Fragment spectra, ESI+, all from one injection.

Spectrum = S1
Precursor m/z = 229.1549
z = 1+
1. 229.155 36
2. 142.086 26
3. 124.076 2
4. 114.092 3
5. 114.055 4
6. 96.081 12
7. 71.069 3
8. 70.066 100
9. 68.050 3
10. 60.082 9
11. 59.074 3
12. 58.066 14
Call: The ion is C11H21N2O3+. Estimated probability 0.99. It comes off at 1.2 min.
Ranked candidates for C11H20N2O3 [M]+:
Tmap, CC(C(=O)N1CCCC1C(=O)[O-])[N+](C)(C)C, p=0.30
other, p=0.70
Annotated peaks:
58.066 C3H8N+
60.082 C3H10N+
70.066 C4H8N+
96.081 C6H10N+
114.055 C5H8NO2+
142.086 C7H12NO2+ (C4H9NO lost)
229.155 C11H21N2O3+ precursor

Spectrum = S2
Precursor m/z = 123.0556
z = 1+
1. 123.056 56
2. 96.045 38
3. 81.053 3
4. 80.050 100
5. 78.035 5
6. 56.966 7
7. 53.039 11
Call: Level 2: Nicotinamide | C6H6N2O | [M+H]+ | NC(=O)c1cccnc1. It comes off at 1.2 min.
Annotated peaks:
53.039 C4H5+ (C2H2N2O lost)
78.035 C5H4N+ (CH3NO lost)
80.050 C5H6N+ (HNCO lost)
96.045 C5H6NO+ (HCN lost)
123.056 C6H7N2O+ precursor

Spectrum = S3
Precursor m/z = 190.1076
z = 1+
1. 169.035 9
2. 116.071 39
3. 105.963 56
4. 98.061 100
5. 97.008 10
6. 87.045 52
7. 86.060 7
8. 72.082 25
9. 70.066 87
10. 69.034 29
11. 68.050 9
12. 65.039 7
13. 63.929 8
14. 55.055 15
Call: The ion is C8H16NO4+. Estimated probability 1.00. It comes off at 1.2 min.
Annotated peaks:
55.055 C4H7+
65.039 C5H5+
68.050 C4H6N+
69.034 C4H5O+
70.066 C4H8N+
72.082 C4H10N+
86.060 C4H8NO+
87.045 C4H7O2+
98.061 C5H8NO+ (C3H8O3 lost)
116.071 C5H10NO2+ (C3H6O2 lost)

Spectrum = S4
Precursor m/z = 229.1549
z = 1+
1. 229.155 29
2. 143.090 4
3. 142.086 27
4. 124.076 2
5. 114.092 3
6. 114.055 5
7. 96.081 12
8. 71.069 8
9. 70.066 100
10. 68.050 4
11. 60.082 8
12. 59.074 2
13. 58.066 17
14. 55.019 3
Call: The ion is C11H21N2O3+. Estimated probability 0.99. It comes off at 1.2 min.
Ranked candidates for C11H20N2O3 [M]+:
Tmap, CC(C(=O)N1CCCC1C(=O)[O-])[N+](C)(C)C, p=0.30
other, p=0.70
Annotated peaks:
58.066 C3H8N+
60.082 C3H10N+
68.050 C4H6N+
70.066 C4H8N+
96.081 C6H10N+
114.055 C5H8NO2+
142.086 C7H12NO2+ (C4H9NO lost)
229.155 C11H21N2O3+ precursor

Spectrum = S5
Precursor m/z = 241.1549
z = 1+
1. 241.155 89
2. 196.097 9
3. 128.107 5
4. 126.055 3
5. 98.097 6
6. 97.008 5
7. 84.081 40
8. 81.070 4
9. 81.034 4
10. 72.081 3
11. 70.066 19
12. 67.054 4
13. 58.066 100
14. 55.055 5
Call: The ion is C12H21N2O3+. Estimated probability 1.00. It comes off at 1.2 min.
Ranked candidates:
N,N-dimethyl-prolyl-proline, C[N+]1(C)CCCC1C(=O)N1CCCC1C(=O)O as [M]+, p=0.30
CN(C)CCC=CC(=O)N1CCCC1C(=O)O as [M+H]+ (in silico), p=0.03
other, p=0.67
Annotated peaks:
55.055 C4H7+
58.066 C3H8N+
70.066 C4H8N+
81.034 C5H5O+
84.081 C5H10N+
98.097 C6H12N+
128.107 C7H14NO+
196.097 C10H14NO3+ (C2H7N lost)
241.155 C12H21N2O3+ precursor

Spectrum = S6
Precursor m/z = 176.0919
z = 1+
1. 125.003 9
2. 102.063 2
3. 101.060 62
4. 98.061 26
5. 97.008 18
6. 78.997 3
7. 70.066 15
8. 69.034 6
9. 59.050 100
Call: Likely formula C7H13NO4 ([M+H]+, ion C7H14NO4+). Estimated probability 0.99. It comes off at 1.2 min.
Ranked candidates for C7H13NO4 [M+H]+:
2-[(4-methoxy-4-oxobutyl)amino]acetic acid, COC(=O)CCCNCC(=O)O, p=0.45
other, p=0.55
Annotated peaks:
59.050 C3H7O+
69.034 C4H5O+
70.066 C4H8N+
98.061 C5H8NO+ (C2H6O3 lost)
101.060 C5H9O2+ (C2H5NO2 lost)

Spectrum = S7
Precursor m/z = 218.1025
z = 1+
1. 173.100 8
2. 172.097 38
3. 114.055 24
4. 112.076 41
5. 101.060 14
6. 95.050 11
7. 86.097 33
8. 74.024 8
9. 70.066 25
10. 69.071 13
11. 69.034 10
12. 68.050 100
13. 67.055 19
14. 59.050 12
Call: Likely formula C9H15NO5 ([M+H]+, ion C9H16NO5+). Estimated probability 0.96. It comes off at 1.3 min.
Annotated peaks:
59.050 C3H7O+
67.055 C5H7+
68.050 C4H6N+
69.034 C4H5O+
69.071 C5H9+
70.066 C4H8N+
74.024 C2H4NO2+
86.097 C5H12N+
95.050 C6H7O+
101.060 C5H9O2+
112.076 C6H10NO+
114.055 C5H8NO2+
172.097 C8H14NO3+ (CH2O2 lost)

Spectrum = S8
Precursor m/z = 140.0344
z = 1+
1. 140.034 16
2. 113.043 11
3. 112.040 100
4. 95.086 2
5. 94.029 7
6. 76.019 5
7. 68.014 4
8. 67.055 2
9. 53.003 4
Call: Likely formula C6H5NO3 ([M+H]+, ion C6H6NO3+). Estimated probability 0.99. It comes off at 1.3 min.
Ranked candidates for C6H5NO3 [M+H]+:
5-Hydroxypicolinic acid, O=C(O)c1ccc(O)cn1, p=0.47
(5-hydroxy-2-pyridinyl) formate, O=COc1ccc(O)cn1, p=0.05
other, p=0.48
Annotated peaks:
53.003 C3HO+ (C3H5NO2 lost)
68.014 C3H2NO+ (C3H4O2 lost)
94.029 C5H4NO+ (CH2O2 lost)
112.040 C5H6NO2+ (CO lost)
140.034 C6H6NO3+ precursor

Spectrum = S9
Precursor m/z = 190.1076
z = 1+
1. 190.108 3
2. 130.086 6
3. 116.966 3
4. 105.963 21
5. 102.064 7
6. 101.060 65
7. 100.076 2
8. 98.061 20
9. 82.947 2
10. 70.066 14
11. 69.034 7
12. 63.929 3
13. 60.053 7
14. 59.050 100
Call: The ion is C8H16NO4+. Estimated probability 1.00. It comes off at 1.3 min.
Annotated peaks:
59.050 C3H7O+
69.034 C4H5O+
70.066 C4H8N+
98.061 C5H8NO+ (C3H8O3 lost)
101.060 C5H9O2+ (C3H7NO2 lost)
130.086 C6H12NO2+ (C2H4O2 lost)
190.108 C8H16NO4+ precursor

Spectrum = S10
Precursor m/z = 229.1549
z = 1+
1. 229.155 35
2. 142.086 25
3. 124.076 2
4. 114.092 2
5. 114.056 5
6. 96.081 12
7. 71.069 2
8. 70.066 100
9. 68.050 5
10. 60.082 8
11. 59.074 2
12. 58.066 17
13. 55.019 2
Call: The ion is C11H21N2O3+. Estimated probability 0.99. It comes off at 1.3 min.
Ranked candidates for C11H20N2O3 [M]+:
Tmap, CC(C(=O)N1CCCC1C(=O)[O-])[N+](C)(C)C, p=0.30
other, p=0.70
Annotated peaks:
58.066 C3H8N+
60.082 C3H10N+
68.050 C4H6N+
70.066 C4H8N+
96.081 C6H10N+
114.056 C5H8NO2+
142.086 C7H12NO2+ (C4H9NO lost)
229.155 C11H21N2O3+ precursor

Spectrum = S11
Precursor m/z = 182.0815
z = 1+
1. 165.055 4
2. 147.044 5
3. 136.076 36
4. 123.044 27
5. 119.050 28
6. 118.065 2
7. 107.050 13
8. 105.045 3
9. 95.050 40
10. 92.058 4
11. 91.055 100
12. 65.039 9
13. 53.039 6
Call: Putatively Tyrosine (C9H11NO3, [M+H]+): NC(Cc1ccc(O)cc1)C(=O)O. It comes off at 1.3 min.
Annotated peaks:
65.039 C5H5+
91.055 C7H7+ benzyl/tropylium
95.050 C6H7O+ (piece *c1ccc(O)cc1)
107.050 C7H7O+ hydroxybenzyl
118.065 C8H8N+ (CH2O2 + H2O lost)
119.050 C8H7O+ (CH5NO2 lost)
123.044 C7H7O2+ (C2H5NO lost)
136.076 C8H10NO+ tyrosine immonium
147.044 C9H7O2+ (H2O + NH3 lost)
165.055 C9H9O3+ (NH3 lost)

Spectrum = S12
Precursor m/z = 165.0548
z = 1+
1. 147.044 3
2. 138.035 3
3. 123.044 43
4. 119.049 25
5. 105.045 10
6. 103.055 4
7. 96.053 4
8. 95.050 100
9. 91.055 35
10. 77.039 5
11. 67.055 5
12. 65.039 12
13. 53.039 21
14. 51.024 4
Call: The ion is C9H9O3+. Estimated probability 1.00. It comes off at 1.3 min.
Annotated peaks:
51.024 C4H3+
53.039 C4H5+
65.039 C5H5+
67.055 C5H7+ (C4H2O3 lost)
77.039 C6H5+ (C3H4O3 lost)
91.055 C7H7+ (C2H2O3 lost)
95.050 C6H7O+ (C3H2O2 lost)
103.055 C8H7+ (CH2O3 lost)
119.049 C8H7O+ (CH2O2 lost)
123.044 C7H7O2+ (C2H2O lost)

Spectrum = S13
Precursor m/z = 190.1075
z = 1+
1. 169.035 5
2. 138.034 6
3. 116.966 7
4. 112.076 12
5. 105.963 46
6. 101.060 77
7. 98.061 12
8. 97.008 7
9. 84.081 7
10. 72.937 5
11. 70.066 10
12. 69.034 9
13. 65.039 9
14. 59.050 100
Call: The ion is C8H16NO4+. Estimated probability 1.00. It comes off at 1.4 min.
Annotated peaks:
59.050 C3H7O+
65.039 C5H5+
69.034 C4H5O+
70.066 C4H8N+
84.081 C5H10N+
98.061 C5H8NO+ (C3H8O3 lost)
101.060 C5H9O2+ (C3H7NO2 lost)
112.076 C6H10NO+ (C2H6O3 lost)

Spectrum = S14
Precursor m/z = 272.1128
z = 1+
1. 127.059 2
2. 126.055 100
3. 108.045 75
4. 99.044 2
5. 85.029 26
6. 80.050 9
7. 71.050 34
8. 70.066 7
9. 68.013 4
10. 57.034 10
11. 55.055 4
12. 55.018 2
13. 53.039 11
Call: Likely formula C12H17NO6 ([M+H]+, ion C12H18NO6+). Estimated probability 0.99. It comes off at 1.4 min.
Annotated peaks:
53.039 C4H5+
57.034 C3H5O+
68.013 C3H2NO+
70.066 C4H8N+
71.050 C4H7O+
80.050 C5H6N+
85.029 C4H5O2+
108.045 C6H6NO+
126.055 C6H8NO2+

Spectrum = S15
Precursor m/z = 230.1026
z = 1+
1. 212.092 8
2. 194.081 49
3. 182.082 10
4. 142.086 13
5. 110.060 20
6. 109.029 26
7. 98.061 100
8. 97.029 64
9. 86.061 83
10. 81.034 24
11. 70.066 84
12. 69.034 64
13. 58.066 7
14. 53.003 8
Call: The ion is C10H16NO5+. Estimated probability 1.00. It comes off at 1.4 min.
Ranked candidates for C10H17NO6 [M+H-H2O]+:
1-[(2,3,4,5-tetrahydroxyoxan-2-yl)methyl]pyrrolidin-2-one, O=C1CCCN1CC1(O)OCC(O)C(O)C1O, p=0.21
O=C1CCCN1CC1(O)OC(CO)C(O)C1O (in silico), p=0.08
other, p=0.71
Annotated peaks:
53.003 C3HO+
58.066 C3H8N+
69.034 C4H5O+
70.066 C4H8N+
81.034 C5H5O+
86.061 C4H8NO+
97.029 C5H5O2+
98.061 C5H8NO+
109.029 C6H5O2+
110.060 C6H8NO+
142.086 C7H12NO2+ (C3H4O3 lost)
182.082 C9H12NO3+ (CH4O2 lost)
194.081 C10H12NO3+ (2 H2O lost)
212.092 C10H14NO4+ (H2O lost)

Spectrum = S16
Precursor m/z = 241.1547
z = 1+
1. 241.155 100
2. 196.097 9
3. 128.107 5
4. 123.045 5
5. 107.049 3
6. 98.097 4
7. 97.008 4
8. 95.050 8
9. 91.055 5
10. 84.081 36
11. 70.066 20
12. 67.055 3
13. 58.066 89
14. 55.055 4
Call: The ion is C12H21N2O3+. Class: Carboxylic acids and derivatives. Estimated probability 1.00. It comes off at 1.4 min.
Ranked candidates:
N,N-dimethyl-prolyl-proline, C[N+]1(C)CCCC1C(=O)N1CCCC1C(=O)O as [M]+, p=0.30
CN(C)CCC=CC(=O)N1CCCC1C(=O)O as [M+H]+ (in silico), p=0.03
other, p=0.67
Annotated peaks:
55.055 C4H7+
58.066 C3H8N+
70.066 C4H8N+
84.081 C5H10N+
91.055 C7H7+
95.050 C6H7O+
98.097 C6H12N+
123.045 C7H7O2+
128.107 C7H14NO+
196.097 C10H14NO3+ (C2H7N lost)
241.155 C12H21N2O3+ precursor

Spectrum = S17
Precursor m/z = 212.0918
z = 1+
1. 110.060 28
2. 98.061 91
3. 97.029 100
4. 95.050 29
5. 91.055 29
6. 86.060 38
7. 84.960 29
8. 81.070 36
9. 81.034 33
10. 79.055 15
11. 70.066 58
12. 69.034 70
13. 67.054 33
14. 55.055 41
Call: The ion is C10H14NO4+. Estimated probability 0.98. It comes off at 1.4 min.
Ranked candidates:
(2-oxopyrrolidin-1-yl)methyl 4-oxopent-2-enoate, CC(=O)C=CC(=O)OCN1CCCC1=O as [M+H]+, p=0.06
4-(2,6-dioxopiperidin-1-yl)-2-methylbut-2-enoic acid, CC(=CCN1C(=O)CCCC1=O)C(=O)O as [M+H]+, p=0.04
furan-2-yl(furan-2-ylmethoxy)methanol, OC(OCc1ccco1)c1ccco1 as [M+NH4]+, p=0.03
other, p=0.87
Annotated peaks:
55.055 C4H7+
67.054 C5H7+
69.034 C4H5O+
70.066 C4H8N+
79.055 C6H7+
81.034 C5H5O+
81.070 C6H9+
86.060 C4H8NO+
91.055 C7H7+
95.050 C6H7O+
97.029 C5H5O2+
98.061 C5H8NO+
110.060 C6H8NO+

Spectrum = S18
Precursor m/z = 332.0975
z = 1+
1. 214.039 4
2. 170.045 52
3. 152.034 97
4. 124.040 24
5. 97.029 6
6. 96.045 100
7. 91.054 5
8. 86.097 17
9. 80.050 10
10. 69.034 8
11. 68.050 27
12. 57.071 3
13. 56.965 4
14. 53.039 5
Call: Likely formula C13H17NO9 ([M+H]+, ion C13H18NO9+). Estimated probability 0.94. It comes off at 1.4 min.
Annotated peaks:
53.039 C4H5+
68.050 C4H6N+
69.034 C4H5O+
80.050 C5H6N+
86.097 C5H12N+
91.054 C7H7+
96.045 C5H6NO+
97.029 C5H5O2+
124.040 C6H6NO2+
152.034 C7H6NO3+
170.045 C7H8NO4+

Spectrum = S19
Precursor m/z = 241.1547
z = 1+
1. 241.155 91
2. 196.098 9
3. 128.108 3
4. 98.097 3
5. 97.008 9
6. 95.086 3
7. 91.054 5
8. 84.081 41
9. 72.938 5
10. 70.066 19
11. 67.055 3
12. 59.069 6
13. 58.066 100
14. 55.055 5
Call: The ion is C12H21N2O3+. Estimated probability 1.00. It comes off at 1.4 min.
Ranked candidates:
N,N-dimethyl-prolyl-proline, C[N+]1(C)CCCC1C(=O)N1CCCC1C(=O)O as [M]+, p=0.30
CN(C)CCC=CC(=O)N1CCCC1C(=O)O as [M+H]+ (in silico), p=0.03
other, p=0.67
Annotated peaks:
55.055 C4H7+
58.066 C3H8N+
70.066 C4H8N+
84.081 C5H10N+
91.054 C7H7+
196.098 C10H14NO3+ (C2H7N lost)
241.155 C12H21N2O3+ precursor

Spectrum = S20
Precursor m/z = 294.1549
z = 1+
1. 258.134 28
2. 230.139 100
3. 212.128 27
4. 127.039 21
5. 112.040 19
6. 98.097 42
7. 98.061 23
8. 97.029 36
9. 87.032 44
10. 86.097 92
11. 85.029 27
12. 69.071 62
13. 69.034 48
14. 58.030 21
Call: Likely formula C12H23NO7 ([M+H]+, ion C12H24NO7+). Estimated probability 0.94. It comes off at 1.4 min.
Ranked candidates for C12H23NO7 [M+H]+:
CC(C)CC(NC(C=O)C(O)C(O)C(O)CO)C(=O)O, p=0.15
CCC(C)C(NC(C=O)C(O)C(O)C(O)CO)C(=O)O (in silico), p=0.05
other, p=0.80
Annotated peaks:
58.030 C2H4NO+
69.034 C4H5O+
69.071 C5H9+
85.029 C4H5O2+
86.097 C5H12N+
97.029 C5H5O2+
98.061 C5H8NO+
98.097 C6H12N+
112.040 C5H6NO2+
127.039 C6H7O3+
212.128 C11H18NO3+ (CH6O4 lost)
230.139 C11H20NO4+ (CH2O2 + H2O lost)
258.134 C12H20NO5+ (2 H2O lost)

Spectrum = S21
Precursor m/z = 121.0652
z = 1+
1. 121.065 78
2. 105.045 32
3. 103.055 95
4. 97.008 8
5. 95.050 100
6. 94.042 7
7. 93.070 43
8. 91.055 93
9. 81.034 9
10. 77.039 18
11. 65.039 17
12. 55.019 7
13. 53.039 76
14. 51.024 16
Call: The ion is C8H9O+. Estimated probability 1.00. It comes off at 1.5 min.
Annotated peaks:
51.024 C4H3+ (C4H6O lost)
53.039 C4H5+ (C4H4O lost)
55.019 C3H3O+ (C5H6 lost)
65.039 C5H5+ (C3H4O lost)
77.039 C6H5+ (C2H4O lost)
81.034 C5H5O+ (C3H4 lost)
91.055 C7H7+ (CH2O lost)
93.070 C7H9+ (CO lost)
95.050 C6H7O+ (C2H2 lost)
103.055 C8H7+ (H2O lost)
121.065 C8H9O+ precursor

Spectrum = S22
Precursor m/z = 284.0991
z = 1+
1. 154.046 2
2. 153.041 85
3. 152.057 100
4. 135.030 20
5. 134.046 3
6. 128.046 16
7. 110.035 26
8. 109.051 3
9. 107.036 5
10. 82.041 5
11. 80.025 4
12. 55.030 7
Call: Likely formula C10H13N5O5 ([M+H]+, ion C10H14N5O5+). Class: Purine nucleosides. Estimated probability 0.97. It comes off at 1.5 min.
Ranked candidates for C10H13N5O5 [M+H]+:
Guanosine, Nc1nc2c(ncn2C2OC(CO)C(O)C2O)c(=O)[nH]1, p=0.42
other, p=0.58
Annotated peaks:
55.030 C2H3N2+
80.025 C3H2N3+
82.041 C3H4N3+
107.036 C4H3N4+
110.035 C4H4N3O+
128.046 C4H6N3O2+
135.030 C5H3N4O+
152.057 C5H6N5O+
153.041 C5H5N4O2+

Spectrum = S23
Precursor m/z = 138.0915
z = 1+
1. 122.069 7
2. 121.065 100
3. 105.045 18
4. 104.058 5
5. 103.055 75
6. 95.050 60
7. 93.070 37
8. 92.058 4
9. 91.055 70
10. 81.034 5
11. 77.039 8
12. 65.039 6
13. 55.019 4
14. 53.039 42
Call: The ion is C8H12NO+. Estimated probability 1.00. It comes off at 1.5 min.
Annotated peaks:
53.039 C4H5+ (C4H7NO lost)
65.039 C5H5+ (C3H7NO lost)
77.039 C6H5+ (C2H7NO lost)
81.034 C5H5O+ (C3H7N lost)
91.055 C7H7+ (CH5NO lost)
93.070 C7H9+ (CH3NO lost)
95.050 C6H7O+ (C2H5N lost)
103.055 C8H7+ (H2O + NH3 lost)
121.065 C8H9O+ (NH3 lost)

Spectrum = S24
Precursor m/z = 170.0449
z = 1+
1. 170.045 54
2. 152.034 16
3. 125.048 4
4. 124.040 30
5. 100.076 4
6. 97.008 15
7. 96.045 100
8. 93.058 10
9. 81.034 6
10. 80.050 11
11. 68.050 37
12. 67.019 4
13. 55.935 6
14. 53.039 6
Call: Likely formula C7H7NO4 ([M+H]+, ion C7H8NO4+). Estimated probability 0.93. It comes off at 1.5 min.
Ranked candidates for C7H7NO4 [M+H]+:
4-amino-2,5-dihydroxybenzoic acid, Nc1cc(O)c(C(=O)O)cc1O, p=0.08
5-amino-2,3-dihydroxybenzoic acid, Nc1cc(O)c(O)c(C(=O)O)c1, p=0.06
other, p=0.86
Annotated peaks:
53.039 C4H5+
67.019 C4H3O+
68.050 C4H6N+
80.050 C5H6N+ (C2H2O4 lost)
81.034 C5H5O+ (C2H3NO3 lost)
96.045 C5H6NO+ (C2H2O3 lost)
124.040 C6H6NO2+ (CH2O2 lost)
152.034 C7H6NO3+ (H2O lost)
170.045 C7H8NO4+ precursor

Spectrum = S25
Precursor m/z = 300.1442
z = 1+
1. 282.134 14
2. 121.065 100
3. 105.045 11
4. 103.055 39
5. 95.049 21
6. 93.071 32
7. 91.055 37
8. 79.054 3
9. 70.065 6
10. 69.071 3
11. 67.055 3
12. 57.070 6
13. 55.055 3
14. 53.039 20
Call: The ion is C14H22NO6+. Estimated probability 1.00. It comes off at 1.5 min.
Annotated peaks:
53.039 C4H5+
57.070 C4H9+
91.055 C7H7+
93.071 C7H9+
95.049 C6H7O+
103.055 C8H7+
121.065 C8H9O+
282.134 C14H20NO5+ (H2O lost)

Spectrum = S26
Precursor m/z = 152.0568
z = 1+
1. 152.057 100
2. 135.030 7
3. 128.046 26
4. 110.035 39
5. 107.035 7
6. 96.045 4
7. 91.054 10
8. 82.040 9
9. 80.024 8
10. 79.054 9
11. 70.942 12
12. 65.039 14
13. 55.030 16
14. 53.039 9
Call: The ion is C5H6N5O+. Estimated probability 1.00. It comes off at 1.5 min.
Annotated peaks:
55.030 C2H3N2+ (C3H3N3O lost)
80.024 C3H2N3+ (C2H4N2O lost)
82.040 C3H4N3+ (C2H2N2O lost)
107.035 C4H3N4+ (CH3NO lost)
110.035 C4H4N3O+ (CH2N2 lost)
135.030 C5H3N4O+ (NH3 lost)
152.057 C5H6N5O+ precursor

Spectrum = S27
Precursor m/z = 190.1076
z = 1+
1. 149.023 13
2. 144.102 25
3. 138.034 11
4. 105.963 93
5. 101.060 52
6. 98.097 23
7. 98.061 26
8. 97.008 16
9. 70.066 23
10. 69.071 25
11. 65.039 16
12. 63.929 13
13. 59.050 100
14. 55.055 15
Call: The ion is C8H16NO4+. Estimated probability 1.00. It comes off at 1.6 min.
Annotated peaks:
55.055 C4H7+
59.050 C3H7O+
65.039 C5H5+
69.071 C5H9+
70.066 C4H8N+
98.061 C5H8NO+ (C3H8O3 lost)
98.097 C6H12N+ (C2H4O4 lost)
101.060 C5H9O2+ (C3H7NO2 lost)
144.102 C7H14NO2+ (CH2O2 lost)

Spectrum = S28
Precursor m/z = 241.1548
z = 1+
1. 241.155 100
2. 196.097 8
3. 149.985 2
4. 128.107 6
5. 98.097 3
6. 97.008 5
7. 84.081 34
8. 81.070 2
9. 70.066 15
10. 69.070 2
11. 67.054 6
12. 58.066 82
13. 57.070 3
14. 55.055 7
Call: The ion is C12H21N2O3+. Estimated probability 1.00. It comes off at 1.6 min.
Ranked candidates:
N,N-dimethyl-prolyl-proline, C[N+]1(C)CCCC1C(=O)N1CCCC1C(=O)O as [M]+, p=0.30
CN(C)CCC=CC(=O)N1CCCC1C(=O)O as [M+H]+ (in silico), p=0.03
other, p=0.67
Annotated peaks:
55.055 C4H7+
58.066 C3H8N+
67.054 C5H7+
70.066 C4H8N+
84.081 C5H10N+
128.107 C7H14NO+
196.097 C10H14NO3+ (C2H7N lost)
241.155 C12H21N2O3+ precursor

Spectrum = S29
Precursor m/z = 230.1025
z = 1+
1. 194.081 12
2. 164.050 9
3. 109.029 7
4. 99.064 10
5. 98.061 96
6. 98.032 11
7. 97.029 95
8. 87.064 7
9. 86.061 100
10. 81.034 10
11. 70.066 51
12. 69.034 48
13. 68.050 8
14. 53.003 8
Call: The ion is C10H16NO5+. Estimated probability 1.00. It comes off at 1.6 min.
Ranked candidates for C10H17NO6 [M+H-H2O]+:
1-[(2,3,4,5-tetrahydroxyoxan-2-yl)methyl]pyrrolidin-2-one, O=C1CCCN1CC1(O)OCC(O)C(O)C1O, p=0.21
O=C1CCCN1CC1(O)OC(CO)C(O)C1O (in silico), p=0.08
other, p=0.71
Annotated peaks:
53.003 C3HO+
68.050 C4H6N+
69.034 C4H5O+
70.066 C4H8N+
81.034 C5H5O+
86.061 C4H8NO+
97.029 C5H5O2+
98.061 C5H8NO+
109.029 C6H5O2+
194.081 C10H12NO3+ (2 H2O lost)

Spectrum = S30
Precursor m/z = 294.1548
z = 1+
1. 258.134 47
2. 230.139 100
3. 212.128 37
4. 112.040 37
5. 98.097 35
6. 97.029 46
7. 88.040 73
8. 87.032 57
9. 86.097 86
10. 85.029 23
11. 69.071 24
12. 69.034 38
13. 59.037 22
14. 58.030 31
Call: Likely formula C12H23NO7 ([M+H]+, ion C12H24NO7+). Estimated probability 0.95. It comes off at 1.6 min.
Ranked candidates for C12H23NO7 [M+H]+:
CC(C)CC(NC(C=O)C(O)C(O)C(O)CO)C(=O)O, p=0.15
CCC(C)C(NC(C=O)C(O)C(O)C(O)CO)C(=O)O (in silico), p=0.05
other, p=0.80
Annotated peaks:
58.030 C2H4NO+
69.034 C4H5O+
69.071 C5H9+
85.029 C4H5O2+
86.097 C5H12N+
88.040 C3H6NO2+
97.029 C5H5O2+
98.097 C6H12N+
112.040 C5H6NO2+
212.128 C11H18NO3+ (CH6O4 lost)
230.139 C11H20NO4+ (CH2O2 + H2O lost)
258.134 C12H20NO5+ (2 H2O lost)

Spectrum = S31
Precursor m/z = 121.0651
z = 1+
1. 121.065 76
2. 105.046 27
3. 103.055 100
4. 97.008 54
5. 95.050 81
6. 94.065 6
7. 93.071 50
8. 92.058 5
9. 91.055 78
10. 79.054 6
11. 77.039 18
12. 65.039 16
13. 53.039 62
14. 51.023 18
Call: The ion is C8H9O+. Estimated probability 0.99. It comes off at 1.6 min.
Annotated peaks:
51.023 C4H3+ (C4H6O lost)
53.039 C4H5+ (C4H4O lost)
65.039 C5H5+ (C3H4O lost)
77.039 C6H5+ (C2H4O lost)
79.054 C6H7+ (C2H2O lost)
91.055 C7H7+ (CH2O lost)
93.071 C7H9+ (CO lost)
95.050 C6H7O+ (C2H2 lost)
103.055 C8H7+ (H2O lost)
121.065 C8H9O+ precursor

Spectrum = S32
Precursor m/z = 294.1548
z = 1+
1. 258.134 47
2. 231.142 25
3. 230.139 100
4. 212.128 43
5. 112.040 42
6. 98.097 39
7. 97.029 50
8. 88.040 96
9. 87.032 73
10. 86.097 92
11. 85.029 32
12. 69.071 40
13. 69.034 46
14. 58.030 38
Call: Likely formula C12H23NO7 ([M+H]+, ion C12H24NO7+). Estimated probability 0.95. It comes off at 1.6 min.
Ranked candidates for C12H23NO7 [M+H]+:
CC(C)CC(NC(C=O)C(O)C(O)C(O)CO)C(=O)O, p=0.15
CCC(C)C(NC(C=O)C(O)C(O)C(O)CO)C(=O)O (in silico), p=0.05
other, p=0.80
Annotated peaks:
58.030 C2H4NO+
69.034 C4H5O+
69.071 C5H9+
85.029 C4H5O2+
86.097 C5H12N+
88.040 C3H6NO2+
97.029 C5H5O2+
98.097 C6H12N+
112.040 C5H6NO2+
212.128 C11H18NO3+ (CH6O4 lost)
230.139 C11H20NO4+ (CH2O2 + H2O lost)
258.134 C12H20NO5+ (2 H2O lost)

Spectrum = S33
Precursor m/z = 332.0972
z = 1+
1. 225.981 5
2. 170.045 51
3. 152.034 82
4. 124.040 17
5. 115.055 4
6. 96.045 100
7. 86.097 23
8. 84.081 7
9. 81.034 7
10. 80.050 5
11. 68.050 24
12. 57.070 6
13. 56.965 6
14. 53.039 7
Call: Likely formula C13H17NO9 ([M+H]+, ion C13H18NO9+). Estimated probability 0.94. It comes off at 1.6 min.
Annotated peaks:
53.039 C4H5+
57.070 C4H9+
68.050 C4H6N+
80.050 C5H6N+
81.034 C5H5O+
84.081 C5H10N+
86.097 C5H12N+
96.045 C5H6NO+
115.055 C9H7+
124.040 C6H6NO2+
152.034 C7H6NO3+
170.045 C7H8NO4+

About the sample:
Acquired on: Thermo-Fisher Q-Orbitrap MS/MS
Preparation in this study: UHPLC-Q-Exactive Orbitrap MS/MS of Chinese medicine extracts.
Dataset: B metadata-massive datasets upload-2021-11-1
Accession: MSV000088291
